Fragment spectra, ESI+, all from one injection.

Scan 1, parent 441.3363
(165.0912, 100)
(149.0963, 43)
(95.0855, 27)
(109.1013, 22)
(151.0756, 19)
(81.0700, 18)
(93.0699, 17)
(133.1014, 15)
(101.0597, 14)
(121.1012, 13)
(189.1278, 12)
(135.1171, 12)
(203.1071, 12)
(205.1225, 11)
Composition C29H45O3+; not identified further. Class: Prenol lipids. Estimated probability 1.00. RT 4.7 min.
Assigned peaks: 81.0700: C6H9+; 93.0699: C7H9+; 95.0855: C7H11+; 101.0597: C5H9O2+; 109.1013: C8H13+; 121.1012: C9H13+; 133.1014: C10H13+; 135.1171: C10H15+; 149.0963: C10H13O+; 151.0756: C9H11O2+; 165.0912: C10H13O2+; 189.1278: C13H17O+; 203.1071: C13H15O2+; 205.1225: C13H17O2+

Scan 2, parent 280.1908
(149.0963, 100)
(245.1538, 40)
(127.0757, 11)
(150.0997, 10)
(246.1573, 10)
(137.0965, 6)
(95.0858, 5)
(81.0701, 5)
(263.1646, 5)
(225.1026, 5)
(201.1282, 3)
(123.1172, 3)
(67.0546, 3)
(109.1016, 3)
C16H26NO3+; most likely C16H22O3 as [M+NH4]+. No structure assigned. Estimated probability 0.99. RT 4.4 min.
Assigned peaks: 81.0701: C6H9+; 95.0858: C7H11+; 127.0757: C7H11O2+; 137.0965: C9H13O+; 149.0963: C10H13O+; 245.1538: C16H21O2+ loss of H2O + NH3; 263.1646: C16H23O3+ loss of NH3
Structure candidates for C16H22O3 [M+NH4]+, most likely first: CC(=CCc1c(O)cc(C)c(C)c1C)CCC(=O)O (0.09); Cc1cc(C)c2c(c1C)OC(C)(CCC(=O)O)CC2 (in silico) (0.07); something else (0.84)

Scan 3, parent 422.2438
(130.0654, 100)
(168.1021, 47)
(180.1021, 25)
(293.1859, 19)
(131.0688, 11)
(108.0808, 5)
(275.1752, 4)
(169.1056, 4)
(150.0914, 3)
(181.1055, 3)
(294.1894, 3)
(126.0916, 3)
C25H32N3O3+; most likely C25H31N3O3 as [M+H]+. No structure assigned. Estimated probability 0.90. RT 4.3 min.
Assigned peaks: 108.0808: C7H10N+; 130.0654: C9H8N+; 168.1021: C9H14NO2+; 180.1021: C10H14NO2+; 275.1752: C16H23N2O2+; 293.1859: C16H25N2O3+

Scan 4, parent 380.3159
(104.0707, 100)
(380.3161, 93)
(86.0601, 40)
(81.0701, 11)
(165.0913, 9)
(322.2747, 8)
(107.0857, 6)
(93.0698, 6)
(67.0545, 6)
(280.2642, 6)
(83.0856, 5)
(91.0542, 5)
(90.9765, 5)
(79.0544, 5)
Composition C23H42NO3+; not identified further. Estimated probability 0.99. RT 4.6 min.
Assigned peaks: 67.0545: C5H7+; 79.0544: C6H7+; 81.0701: C6H9+; 83.0856: C6H11+; 86.0601: C4H8NO+; 91.0542: C7H7+; 93.0698: C7H9+; 104.0707: C4H10NO2+; 107.0857: C8H11+; 165.0913: C10H13O2+; 280.2642: C18H34NO+; 322.2747: C20H36NO2+ loss of C3H6O; 380.3161: precursor

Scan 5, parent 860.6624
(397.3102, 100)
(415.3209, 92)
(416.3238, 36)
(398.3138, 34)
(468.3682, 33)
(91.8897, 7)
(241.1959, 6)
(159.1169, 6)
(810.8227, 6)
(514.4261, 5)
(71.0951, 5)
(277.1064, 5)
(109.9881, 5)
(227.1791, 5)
Unknown. RT 5.0 min.

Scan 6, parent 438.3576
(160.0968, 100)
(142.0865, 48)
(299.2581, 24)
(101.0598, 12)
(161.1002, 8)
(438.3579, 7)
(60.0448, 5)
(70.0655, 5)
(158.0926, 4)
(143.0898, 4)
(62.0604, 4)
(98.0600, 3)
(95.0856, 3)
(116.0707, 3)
Composition C26H48NO4+; not identified further. Estimated probability 0.99. RT 5.0 min.
Assigned peaks: 60.0448: C2H6NO+; 70.0655: C4H8N+; 101.0598: C5H9O2+; 142.0865: C7H12NO2+; 160.0968: C7H14NO3+; 299.2581: C18H35O3+; 438.3579: precursor

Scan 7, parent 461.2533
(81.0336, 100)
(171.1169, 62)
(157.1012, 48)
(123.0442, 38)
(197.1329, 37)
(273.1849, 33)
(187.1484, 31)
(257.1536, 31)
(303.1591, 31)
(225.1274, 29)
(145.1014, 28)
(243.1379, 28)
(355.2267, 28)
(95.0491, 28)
C26H37O7+; most likely C26H36O7 as [M+H]+. No structure assigned. Estimated probability 0.93. RT 4.1 min.
Assigned peaks: 81.0336: C5H5O+; 95.0491: C6H7O+; 123.0442: C7H7O2+; 145.1014: C11H13+; 157.1012: C12H13+; 171.1169: C13H15+; 187.1484: C14H19+; 197.1329: C15H17+; 225.1274: C16H17O+; 243.1379: C16H19O2+; 257.1536: C17H21O2+; 273.1849: C18H25O2+; 303.1591: C18H23O4+; 355.2267: C23H31O3+

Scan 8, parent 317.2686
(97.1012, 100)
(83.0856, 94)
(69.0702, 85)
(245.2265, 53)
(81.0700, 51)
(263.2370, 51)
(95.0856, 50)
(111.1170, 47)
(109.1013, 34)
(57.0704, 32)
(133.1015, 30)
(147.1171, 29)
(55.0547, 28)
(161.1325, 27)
C18H37O4+; most likely C18H36O4 as [M+H]+. No structure assigned. Estimated probability 0.97. RT 4.6 min.
Assigned peaks: 55.0547: C4H7+; 57.0704: C4H9+; 69.0702: C5H9+; 81.0700: C6H9+; 83.0856: C6H11+; 95.0856: C7H11+; 97.1012: C7H13+; 109.1013: C8H13+; 111.1170: C8H15+; 133.1015: C10H13+; 147.1171: C11H15+; 161.1325: C12H17+; 245.2265: C18H29+ loss of H8O4; 263.2370: C18H31O+ loss of 3 H2O

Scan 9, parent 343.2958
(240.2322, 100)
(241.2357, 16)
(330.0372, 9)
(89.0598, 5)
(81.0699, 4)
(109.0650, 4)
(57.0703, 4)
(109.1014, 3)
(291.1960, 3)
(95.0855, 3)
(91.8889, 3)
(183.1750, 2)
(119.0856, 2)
Composition C19H39N2O3+; not identified further. Estimated probability 1.00. RT 4.2 min.
Assigned peaks: 81.0699: C6H9+; 109.0650: C7H9O+; 240.2322: C15H30NO+

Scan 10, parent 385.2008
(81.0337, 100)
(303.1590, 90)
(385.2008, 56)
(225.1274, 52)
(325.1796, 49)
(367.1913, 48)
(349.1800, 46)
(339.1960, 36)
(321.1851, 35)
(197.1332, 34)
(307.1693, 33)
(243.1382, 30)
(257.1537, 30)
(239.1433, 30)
Composition C23H29O5+; not identified further. Estimated probability 0.97. RT 4.1 min.
Assigned peaks: 81.0337: C5H5O+; 197.1332: C15H17+; 225.1274: C16H17O+; 239.1433: C17H19O+; 243.1382: C16H19O2+; 257.1537: C17H21O2+; 303.1590: C18H23O4+ loss of C5H6O; 307.1693: C21H23O2+ loss of C2H6O3; 321.1851: C22H25O2+ loss of CH2O2 + H2O; 325.1796: C21H25O3+ loss of C2H4O2; 339.1960: C22H27O3+ loss of CH2O2; 349.1800: C23H25O3+ loss of 2 H2O; 367.1913: C23H27O4+ loss of H2O; 385.2008: precursor

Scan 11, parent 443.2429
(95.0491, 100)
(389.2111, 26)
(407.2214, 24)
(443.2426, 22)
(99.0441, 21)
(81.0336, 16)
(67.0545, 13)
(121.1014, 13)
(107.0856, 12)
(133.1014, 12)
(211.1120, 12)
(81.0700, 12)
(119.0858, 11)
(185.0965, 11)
Composition C26H35O6+; not identified further. Estimated probability 1.00. RT 4.3 min.
Assigned peaks: 67.0545: C5H7+; 81.0336: C5H5O+; 81.0700: C6H9+; 95.0491: C6H7O+; 99.0441: C5H7O2+; 107.0856: C8H11+; 119.0858: C9H11+; 121.1014: C9H13+; 133.1014: C10H13+; 185.0965: C13H13O+; 211.1120: C15H15O+; 389.2111: C26H29O3+ loss of 3 H2O; 407.2214: C26H31O4+ loss of 2 H2O; 443.2426: precursor

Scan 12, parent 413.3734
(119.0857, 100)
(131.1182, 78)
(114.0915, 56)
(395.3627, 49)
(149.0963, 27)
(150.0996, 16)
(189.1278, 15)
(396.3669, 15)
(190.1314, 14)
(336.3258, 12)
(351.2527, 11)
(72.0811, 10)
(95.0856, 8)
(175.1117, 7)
Ion formula probably C24H49N2O3+. Estimated probability 0.57. RT 5.3 min.
Assigned peaks: 72.0811: C4H10N+; 95.0856: C7H11+; 114.0915: C6H12NO+; 119.0857: C9H11+; 131.1182: C6H15N2O+; 149.0963: C10H13O+; 175.1117: C12H15O+; 189.1278: C13H17O+; 336.3258: C22H42NO+ loss of C2H7NO2; 395.3627: C24H47N2O2+ loss of H2O

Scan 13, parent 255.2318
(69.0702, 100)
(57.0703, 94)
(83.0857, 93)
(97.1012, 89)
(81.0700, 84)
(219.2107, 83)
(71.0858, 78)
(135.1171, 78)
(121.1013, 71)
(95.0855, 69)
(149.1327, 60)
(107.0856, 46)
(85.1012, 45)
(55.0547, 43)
Composition C16H31O2+; not identified further. Estimated probability 1.00. RT 5.3 min.
Assigned peaks: 55.0547: C4H7+; 57.0703: C4H9+; 69.0702: C5H9+; 71.0858: C5H11+; 81.0700: C6H9+; 83.0857: C6H11+; 85.1012: C6H13+; 95.0855: C7H11+; 97.1012: C7H13+; 107.0856: C8H11+; 121.1013: C9H13+; 135.1171: C10H15+; 219.2107: C16H27+ loss of 2 H2O

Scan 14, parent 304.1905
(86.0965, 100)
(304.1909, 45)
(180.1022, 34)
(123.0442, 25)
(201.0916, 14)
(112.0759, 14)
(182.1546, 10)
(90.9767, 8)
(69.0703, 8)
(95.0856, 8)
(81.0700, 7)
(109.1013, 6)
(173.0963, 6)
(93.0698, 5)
Composition C18H26NO3+; not identified further. Estimated probability 0.99. RT 4.1 min.
Assigned peaks: 69.0703: C5H9+; 81.0700: C6H9+; 86.0965: C5H12N+; 93.0698: C7H9+; 95.0856: C7H11+; 109.1013: C8H13+; 112.0759: C6H10NO+; 123.0442: C7H7O2+; 173.0963: C12H13O+; 180.1022: C10H14NO2+; 182.1546: C11H20NO+; 201.0916: C13H13O2+; 304.1909: precursor

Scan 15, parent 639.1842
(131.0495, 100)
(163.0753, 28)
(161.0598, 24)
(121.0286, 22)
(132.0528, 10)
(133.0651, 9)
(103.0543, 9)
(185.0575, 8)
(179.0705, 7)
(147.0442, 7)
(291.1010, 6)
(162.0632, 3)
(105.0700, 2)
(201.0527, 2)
C34H32NaO11+; most likely C34H32O11 as [M+Na]+. No structure assigned. Estimated probability 0.97. RT 4.4 min.
Assigned peaks: 103.0543: C8H7+; 121.0286: C7H5O2+; 131.0495: C9H7O+; 133.0651: C9H9O+; 147.0442: C9H7O2+; 161.0598: C10H9O2+; 163.0753: C10H11O2+; 179.0705: C10H11O3+; 185.0575: C10H10NaO2+; 291.1010: C19H15O3+
Structure candidates for C34H32O11 [M+Na]+, most likely first: COc1cc(C(O)C(COC(=O)c2ccc(O)cc2)Oc2ccc(C=CCOC(=O)c3ccc(O)cc3)cc2OC)ccc1O (in silico) (0.16); COc1ccc(C(O)C(COC(=O)c2ccc(O)cc2)Oc2ccc(C=CCOC(=O)c3ccc(O)cc3)cc2OC)cc1O (in silico) (0.08); something else (0.76)

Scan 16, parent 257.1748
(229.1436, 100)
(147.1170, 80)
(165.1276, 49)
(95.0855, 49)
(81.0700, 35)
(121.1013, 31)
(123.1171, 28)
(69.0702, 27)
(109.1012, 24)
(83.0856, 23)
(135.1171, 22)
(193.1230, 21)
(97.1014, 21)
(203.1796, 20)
C14H25O4+; most likely C14H24O4 as [M+H]+. No structure assigned. Estimated probability 0.94. RT 4.7 min.
Assigned peaks: 69.0702: C5H9+; 81.0700: C6H9+; 83.0856: C6H11+; 95.0855: C7H11+; 97.1014: C7H13+; 109.1012: C8H13+; 121.1013: C9H13+; 123.1171: C9H15+; 135.1171: C10H15+; 147.1170: C11H15+; 165.1276: C11H17O+ loss of C3H8O3; 193.1230: C12H17O2+ loss of C2H8O2; 229.1436: C12H21O4+ loss of C2H4

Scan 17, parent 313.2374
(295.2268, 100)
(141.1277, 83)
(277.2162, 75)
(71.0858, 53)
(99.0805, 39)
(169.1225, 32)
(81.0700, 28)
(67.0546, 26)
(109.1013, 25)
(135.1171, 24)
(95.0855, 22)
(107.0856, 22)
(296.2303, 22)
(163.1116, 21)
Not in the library, but it fragments like FA 18:2;O offset by +15.9949 = +O. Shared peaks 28, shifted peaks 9. That gives C18H32O4 ([M+H]+). Treat the relationship as a lead only. RT 4.2 min.
Assigned peaks: 67.0546: C5H7+; 71.0858: C5H11+; 81.0700: C6H9+; 95.0855: C7H11+; 99.0805: C6H11O+; 107.0856: C8H11+; 109.1013: C8H13+; 135.1171: C10H15+; 163.1116: C11H15O+; 169.1225: C10H17O2+; 277.2162: C18H29O2+ loss of 2 H2O; 295.2268: C18H31O3+ loss of H2O

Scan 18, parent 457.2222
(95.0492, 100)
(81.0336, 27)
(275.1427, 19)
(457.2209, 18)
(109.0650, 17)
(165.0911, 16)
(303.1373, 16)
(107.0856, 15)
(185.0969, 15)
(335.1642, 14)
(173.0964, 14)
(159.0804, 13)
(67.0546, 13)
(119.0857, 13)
Composition C26H33O7+; not identified further. Estimated probability 1.00. RT 4.1 min.
Assigned peaks: 67.0546: C5H7+; 81.0336: C5H5O+; 95.0492: C6H7O+; 107.0856: C8H11+; 109.0650: C7H9O+; 119.0857: C9H11+; 159.0804: C11H11O+; 165.0911: C10H13O2+; 173.0964: C12H13O+; 185.0969: C13H13O+; 275.1427: C20H19O+; 335.1642: C22H23O3+; 457.2209: precursor

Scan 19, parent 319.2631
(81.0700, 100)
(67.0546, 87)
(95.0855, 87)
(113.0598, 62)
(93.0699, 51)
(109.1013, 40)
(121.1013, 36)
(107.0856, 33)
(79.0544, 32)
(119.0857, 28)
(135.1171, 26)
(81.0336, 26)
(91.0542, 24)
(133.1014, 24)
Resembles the [M+H]+ spectrum of FA 18:4 (m/z 277.2162); the precursor differs by +C3H6. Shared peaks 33, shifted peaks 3. Ion C21H35O2+, neutral C21H34O2. Suggests C3H6 more (longer chain). The link is tentative. RT 5.0 min.
Assigned peaks: 67.0546: C5H7+; 79.0544: C6H7+; 81.0336: C5H5O+; 81.0700: C6H9+; 91.0542: C7H7+; 93.0699: C7H9+; 95.0855: C7H11+; 107.0856: C8H11+; 109.1013: C8H13+; 119.0857: C9H11+; 121.1013: C9H13+; 133.1014: C10H13+; 135.1171: C10H15+

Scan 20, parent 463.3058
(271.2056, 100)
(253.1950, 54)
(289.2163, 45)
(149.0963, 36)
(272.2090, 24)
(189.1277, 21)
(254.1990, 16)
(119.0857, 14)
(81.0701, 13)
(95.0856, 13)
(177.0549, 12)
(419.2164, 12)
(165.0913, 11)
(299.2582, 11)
C27H43O6+; most likely C27H42O6 as [M+H]+. No structure assigned. Estimated probability 0.90. RT 4.9 min.
Assigned peaks: 81.0701: C6H9+; 95.0856: C7H11+; 119.0857: C9H11+; 149.0963: C10H13O+; 165.0913: C10H13O2+; 177.0549: C10H9O3+; 189.1277: C13H17O+; 253.1950: C19H25+; 271.2056: C19H27O+; 289.2163: C19H29O2+; 299.2582: C18H35O3+

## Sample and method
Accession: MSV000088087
